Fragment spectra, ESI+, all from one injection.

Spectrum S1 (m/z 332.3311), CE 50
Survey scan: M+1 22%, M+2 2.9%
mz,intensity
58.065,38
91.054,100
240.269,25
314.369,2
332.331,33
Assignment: Composition C23H42N+; not identified further. Likely class: Benzene and substituted derivatives. (p = 1.00). It comes off at 17.6 min.

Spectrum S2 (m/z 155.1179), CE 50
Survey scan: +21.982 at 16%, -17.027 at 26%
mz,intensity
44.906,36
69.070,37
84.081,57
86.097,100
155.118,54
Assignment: Ion C8H15N2O+, likely [M+H]+ of C8H14N2O; structure open. (p = 0.91). It comes off at 17.6 min.

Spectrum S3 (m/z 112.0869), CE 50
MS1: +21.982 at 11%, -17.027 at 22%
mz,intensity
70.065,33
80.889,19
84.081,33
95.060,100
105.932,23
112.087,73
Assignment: Composition C5H10N3+; not identified further. (p = 1.00). It comes off at 17.6 min.

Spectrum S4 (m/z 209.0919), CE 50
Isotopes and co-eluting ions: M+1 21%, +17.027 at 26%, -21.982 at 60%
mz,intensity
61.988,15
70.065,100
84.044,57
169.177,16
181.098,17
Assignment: Composition C10H13N2O3+; not identified further. (p = 0.98). It comes off at 17.6 min.
Possible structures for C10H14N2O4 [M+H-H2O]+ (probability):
- PyroGlu-Pro, O=C1CCC(C(=O)N2CCCC2C(=O)O)N1 0.15
- something else 0.85

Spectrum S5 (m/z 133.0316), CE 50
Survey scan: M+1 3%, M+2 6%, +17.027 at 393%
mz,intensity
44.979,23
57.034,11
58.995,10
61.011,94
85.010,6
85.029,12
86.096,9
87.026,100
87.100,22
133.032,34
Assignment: Composition C5H9O2S+; not identified further. (p = 1.00). It comes off at 17.6 min.

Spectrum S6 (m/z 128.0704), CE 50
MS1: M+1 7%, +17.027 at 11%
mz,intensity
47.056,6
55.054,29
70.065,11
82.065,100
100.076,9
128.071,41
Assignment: Composition C6H10NO2+; not identified further. (p = 1.00). It comes off at 17.6 min.
Possible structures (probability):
- O=C(O)C1=NCCCC1 as [M+H]+ 0.31
- Isoguvacine, O=C(O)C1=CCNCC1 as [M+H]+ 0.07
- O=C(O)C1CCC(O)CN1 as [M+H-H2O]+ 0.04
- 4-Methylene-proline, C=C1CNC(C(=O)O)C1 as [M+H]+ 0.04
- something else 0.54

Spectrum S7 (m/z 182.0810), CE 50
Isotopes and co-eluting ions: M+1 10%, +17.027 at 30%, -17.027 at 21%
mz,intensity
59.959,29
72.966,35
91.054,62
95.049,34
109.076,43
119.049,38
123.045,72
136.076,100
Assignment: Tyrosine, NC(Cc1ccc(O)cc1)C(=O)O; C9H11NO3, [M+H]+. No standard was run. (p = 0.92). It comes off at 17.6 min.
Possible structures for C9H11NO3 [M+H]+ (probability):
- Tyrosine, NC(Cc1ccc(O)cc1)C(=O)O 0.92
- something else 0.08

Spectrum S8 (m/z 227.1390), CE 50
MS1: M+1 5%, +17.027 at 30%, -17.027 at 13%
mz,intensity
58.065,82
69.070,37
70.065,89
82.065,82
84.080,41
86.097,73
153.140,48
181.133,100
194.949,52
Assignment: Ion C11H19N2O3+, likely [M+H]+ of C11H18N2O3; structure open. (p = 0.93). It comes off at 17.6 min.
Possible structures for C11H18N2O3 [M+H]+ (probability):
- cyclo(L-Leu-L-4-Hyp), CC(C)CC1NC(=O)C2CC(O)CN2C1=O 0.12
- CC(C)CC1NC(=O)C2C(O)CCN2C1=O 0.10
- CCC(C)C1NC(=O)C2C(O)CCN2C1=O 0.07
- CCC(C)C1NC(=O)C2CCC(O)N2C1=O 0.04
- Staphyloamide A, CCC(C)C1NC(=O)C2(O)CCCN2C1=O 0.04
- something else 0.63

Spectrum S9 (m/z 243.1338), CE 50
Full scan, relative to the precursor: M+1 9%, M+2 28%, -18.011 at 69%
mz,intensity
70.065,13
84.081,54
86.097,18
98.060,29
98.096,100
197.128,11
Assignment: Composition C11H19N2O4+; not identified further. (p = 0.99). It comes off at 17.6 min.

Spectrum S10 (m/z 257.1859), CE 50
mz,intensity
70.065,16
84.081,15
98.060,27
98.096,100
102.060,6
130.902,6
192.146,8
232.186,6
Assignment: Composition C13H25N2O3+; not identified further. (p = 0.97). It comes off at 17.6 min.

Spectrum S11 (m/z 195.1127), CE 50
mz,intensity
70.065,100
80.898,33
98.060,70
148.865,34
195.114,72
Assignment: Composition C10H15N2O2+; not identified further. (p = 0.99). It comes off at 17.6 min.

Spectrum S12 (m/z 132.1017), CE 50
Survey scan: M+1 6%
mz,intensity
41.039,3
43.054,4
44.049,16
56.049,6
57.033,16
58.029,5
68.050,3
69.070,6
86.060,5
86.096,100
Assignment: Tentative: Leucine (C6H13NO2, [M+H]+), CC(C)CC(N)C(=O)O, or a close isomer. The spectrum does not separate it from Norleucine (CCCCC(N)C(=O)O). It comes off at 17.6 min.

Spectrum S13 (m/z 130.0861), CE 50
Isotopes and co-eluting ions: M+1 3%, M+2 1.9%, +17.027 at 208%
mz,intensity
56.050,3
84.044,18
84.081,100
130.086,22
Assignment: Ion C6H12NO2+, likely [M+H]+ of C6H11NO2; structure open. Likely class: Carboxylic acids and derivatives. (p = 0.99). It comes off at 17.6 min.
Possible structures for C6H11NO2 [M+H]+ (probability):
- Pipecolic acid, O=C(O)C1CCCCN1 0.35
- something else 0.65

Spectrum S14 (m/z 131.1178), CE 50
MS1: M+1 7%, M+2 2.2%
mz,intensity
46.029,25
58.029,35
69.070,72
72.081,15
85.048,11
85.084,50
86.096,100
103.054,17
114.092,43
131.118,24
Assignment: Ion C6H15N2O+, likely [M+H]+ of C6H14N2O; structure open. Likely class: Carboxylic acids and derivatives. (p = 0.97). It comes off at 17.6 min.
Possible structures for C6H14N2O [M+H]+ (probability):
- N-(5-aminopentyl)formamide, NCCCCCNC=O 0.45
- something else 0.55

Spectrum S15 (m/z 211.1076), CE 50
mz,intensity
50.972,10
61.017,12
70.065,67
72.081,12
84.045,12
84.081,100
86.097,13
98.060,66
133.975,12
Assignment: Composition C10H15N2O3+; not identified further. (p = 1.00). It comes off at 17.6 min.

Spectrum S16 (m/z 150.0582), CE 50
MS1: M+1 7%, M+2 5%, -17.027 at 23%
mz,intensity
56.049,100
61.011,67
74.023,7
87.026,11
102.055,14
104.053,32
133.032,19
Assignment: Neutral formula C5H11NO2S ([M+H]+); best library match Methionine, SMILES CSCCC(N)C(=O)O. It comes off at 17.6 min.

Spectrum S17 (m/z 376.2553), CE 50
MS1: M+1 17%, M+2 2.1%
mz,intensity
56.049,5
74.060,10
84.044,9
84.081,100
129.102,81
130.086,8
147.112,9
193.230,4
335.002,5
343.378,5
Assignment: Ion C16H34N5O5+, likely [M+H]+ of C16H33N5O5; structure open. (p = 0.99). It comes off at 17.6 min.
Possible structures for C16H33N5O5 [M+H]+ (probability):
- lysylthreonyllysine, CC(O)C(NC(=O)C(N)CCCCN)C(=O)NC(CCCCN)C(=O)O 0.21
- threonyllysyllysine, CC(O)C(N)C(=O)NC(CCCCN)C(=O)NC(CCCCN)C(=O)O 0.06
- something else 0.73

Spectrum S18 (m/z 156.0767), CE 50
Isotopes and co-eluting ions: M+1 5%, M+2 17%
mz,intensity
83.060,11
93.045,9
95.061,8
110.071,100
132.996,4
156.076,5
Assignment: Composition C6H10N3O2+; not identified further. Likely class: Carboxylic acids and derivatives. May be an in-source fragment. (p = 1.00). It comes off at 17.6 min.

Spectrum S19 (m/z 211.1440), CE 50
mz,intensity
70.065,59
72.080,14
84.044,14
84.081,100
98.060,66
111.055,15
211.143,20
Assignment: Composition C11H19N2O2+; not identified further. May be an in-source fragment. (p = 1.00). It comes off at 17.6 min.

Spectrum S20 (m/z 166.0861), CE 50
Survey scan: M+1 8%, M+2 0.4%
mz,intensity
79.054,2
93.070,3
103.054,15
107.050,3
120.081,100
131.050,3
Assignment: [M+H]+, C9H11NO2, NC(Cc1ccccc1)C(=O)O, Phenylalanine [level 2]. It comes off at 17.6 min.

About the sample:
Organism: Escherichia coli
Instrument: Thermo Orbitrap Exploris 240
Dose: 4x MIC
Material: culture supernatant
Time: 4 h
Strain: clinical isolate
Dataset: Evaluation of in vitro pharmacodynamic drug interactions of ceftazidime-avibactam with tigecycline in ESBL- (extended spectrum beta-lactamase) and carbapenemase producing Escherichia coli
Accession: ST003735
